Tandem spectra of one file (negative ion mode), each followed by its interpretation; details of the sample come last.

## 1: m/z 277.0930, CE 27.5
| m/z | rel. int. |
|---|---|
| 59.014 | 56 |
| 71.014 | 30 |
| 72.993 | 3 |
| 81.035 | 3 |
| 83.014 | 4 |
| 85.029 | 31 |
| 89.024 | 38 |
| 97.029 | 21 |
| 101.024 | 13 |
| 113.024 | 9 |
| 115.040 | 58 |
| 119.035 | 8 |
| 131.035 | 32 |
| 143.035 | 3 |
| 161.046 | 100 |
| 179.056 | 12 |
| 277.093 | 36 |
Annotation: The ion is C11H17O8-.
Peaks:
- m/z 277.093 C11H17O8- (precursor)
- m/z 179.056 C6H11O6-
- m/z 161.046 C6H9O5-
- m/z 131.035 C5H7O4-
- m/z 119.035 C4H7O4-
- m/z 115.040 C5H7O3-
- m/z 113.024 C5H5O3-
- m/z 101.024 C4H5O3-
- m/z 97.029 C5H5O2-
- m/z 89.024 C3H5O3-
- m/z 85.029 C4H5O2-
- m/z 71.014 C3H3O2-
- m/z 59.014 C2H3O2-

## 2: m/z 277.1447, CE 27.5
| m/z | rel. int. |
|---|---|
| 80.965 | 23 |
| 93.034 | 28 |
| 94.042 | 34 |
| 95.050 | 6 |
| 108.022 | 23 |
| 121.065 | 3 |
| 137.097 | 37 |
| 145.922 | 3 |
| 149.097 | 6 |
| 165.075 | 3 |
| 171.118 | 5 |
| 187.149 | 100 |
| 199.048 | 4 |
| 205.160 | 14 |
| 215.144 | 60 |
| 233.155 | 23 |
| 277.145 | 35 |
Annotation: Ion C16H21O4-, likely [M-H]- of C16H22O4; structure open.
Peaks:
- m/z 277.145 C16H21O4- (precursor)
- m/z 233.155 C15H21O2-
- m/z 215.144 C15H19O-
- m/z 205.160 C14H21O-
- m/z 187.149 C14H19-
- m/z 171.118 C13H15-
- m/z 149.097 C10H13O-
- m/z 137.097 C9H13O-
- m/z 108.022 C6H4O2-•
- m/z 95.050 C6H7O-
- m/z 94.042 C6H6O-•
- m/z 93.034 C6H5O-

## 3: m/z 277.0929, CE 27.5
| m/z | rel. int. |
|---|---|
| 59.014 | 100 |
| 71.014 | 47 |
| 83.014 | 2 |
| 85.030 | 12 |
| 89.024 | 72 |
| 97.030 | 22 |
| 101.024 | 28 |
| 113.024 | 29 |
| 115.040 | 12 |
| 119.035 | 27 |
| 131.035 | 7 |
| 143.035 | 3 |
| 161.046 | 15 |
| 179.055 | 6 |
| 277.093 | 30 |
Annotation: Ion C11H17O8-, likely [M-H]- of C11H18O8; structure open.
Peaks:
- m/z 277.093 C11H17O8- (precursor)
- m/z 161.046 C6H9O5-
- m/z 131.035 C5H7O4-
- m/z 119.035 C4H7O4-
- m/z 115.040 C5H7O3-
- m/z 113.024 C5H5O3-
- m/z 101.024 C4H5O3-
- m/z 97.030 C5H5O2-
- m/z 89.024 C3H5O3-
- m/z 85.030 C4H5O2-
- m/z 71.014 C3H3O2-
- m/z 59.014 C2H3O2-

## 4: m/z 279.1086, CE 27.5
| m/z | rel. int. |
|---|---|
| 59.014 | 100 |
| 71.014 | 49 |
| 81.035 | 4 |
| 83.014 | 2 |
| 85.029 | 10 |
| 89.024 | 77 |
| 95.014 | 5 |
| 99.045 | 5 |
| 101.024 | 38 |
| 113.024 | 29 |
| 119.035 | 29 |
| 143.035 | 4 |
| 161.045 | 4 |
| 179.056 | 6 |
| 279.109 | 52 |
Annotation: Ion C11H19O8-, likely [M-H]- of C11H20O8; structure open.
Peaks:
- m/z 279.109 C11H19O8- (precursor)
- m/z 179.056 C6H11O6-
- m/z 119.035 C4H7O4-
- m/z 113.024 C5H5O3-
- m/z 101.024 C4H5O3-
- m/z 99.045 C5H7O2-
- m/z 95.014 C5H3O2-
- m/z 89.024 C3H5O3-
- m/z 85.029 C4H5O2-
- m/z 81.035 C5H5O-
- m/z 71.014 C3H3O2-
- m/z 59.014 C2H3O2-

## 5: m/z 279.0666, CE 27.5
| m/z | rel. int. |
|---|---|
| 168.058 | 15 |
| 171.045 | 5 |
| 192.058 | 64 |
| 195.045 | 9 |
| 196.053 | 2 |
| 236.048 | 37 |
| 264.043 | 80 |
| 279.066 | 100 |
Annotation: Ion C17H11O4-, likely [M-H]- of C17H12O4; structure open.
Peaks:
- m/z 279.066 C17H11O4- (precursor)
- m/z 236.048 C15H8O3-•
- m/z 195.045 C13H7O2-
- m/z 192.058 C14H8O-•
- m/z 171.045 C11H7O2-
- m/z 168.058 C12H8O-•
Ranked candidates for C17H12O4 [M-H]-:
- 3-(4-methoxyphenyl)-4-phenylfuran-2,5-dione, COc1ccc(C2=C(c3ccccc3)C(=O)OC2=O)cc1 32%
- 4-[(4-methoxyphenyl)methylidene]isochromene-1,3-dione, COc1ccc(C=C2C(=O)OC(=O)c3ccccc32)cc1 4%
- 2-[(4-hydroxy-3-methoxyphenyl)methylidene]indene-1,3-dione, COc1cc(C=C2C(=O)c3ccccc3C2=O)ccc1O 4%
- other 60%

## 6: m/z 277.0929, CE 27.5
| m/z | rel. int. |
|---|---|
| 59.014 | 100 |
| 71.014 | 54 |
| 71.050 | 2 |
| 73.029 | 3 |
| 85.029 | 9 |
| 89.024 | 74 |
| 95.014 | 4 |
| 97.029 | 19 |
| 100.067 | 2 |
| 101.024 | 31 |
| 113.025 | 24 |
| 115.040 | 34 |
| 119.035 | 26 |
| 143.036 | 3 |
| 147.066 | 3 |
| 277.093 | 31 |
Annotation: Ion C11H17O8-, likely [M-H]- of C11H18O8; structure open.
Peaks:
- m/z 277.093 C11H17O8- (precursor)
- m/z 119.035 C4H7O4-
- m/z 115.040 C5H7O3-
- m/z 113.025 C5H5O3-
- m/z 101.024 C4H5O3-
- m/z 97.029 C5H5O2-
- m/z 89.024 C3H5O3-
- m/z 85.029 C4H5O2-
- m/z 71.014 C3H3O2-
- m/z 59.014 C2H3O2-

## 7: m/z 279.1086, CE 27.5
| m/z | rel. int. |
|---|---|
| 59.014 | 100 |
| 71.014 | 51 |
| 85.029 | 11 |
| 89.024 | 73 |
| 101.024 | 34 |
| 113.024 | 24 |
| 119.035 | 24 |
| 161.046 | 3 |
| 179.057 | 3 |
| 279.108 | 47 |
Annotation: Ion C11H19O8-, likely [M-H]- of C11H20O8; structure open.
Peaks:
- m/z 279.108 C11H19O8- (precursor)
- m/z 119.035 C4H7O4-
- m/z 113.024 C5H5O3-
- m/z 101.024 C4H5O3-
- m/z 89.024 C3H5O3-
- m/z 85.029 C4H5O2-
- m/z 71.014 C3H3O2-
- m/z 59.014 C2H3O2-

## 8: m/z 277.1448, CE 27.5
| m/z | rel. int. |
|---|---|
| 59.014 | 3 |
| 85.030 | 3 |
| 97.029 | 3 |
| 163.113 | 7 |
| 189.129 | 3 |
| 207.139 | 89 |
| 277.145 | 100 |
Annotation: The ion is C16H21O4-.
Peaks:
- m/z 277.145 C16H21O4- (precursor)
- m/z 207.139 C13H19O2-
- m/z 163.113 C11H15O-

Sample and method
Organism listed for the study: Coptis chinensis
MS platform: Q Exactive
Dataset: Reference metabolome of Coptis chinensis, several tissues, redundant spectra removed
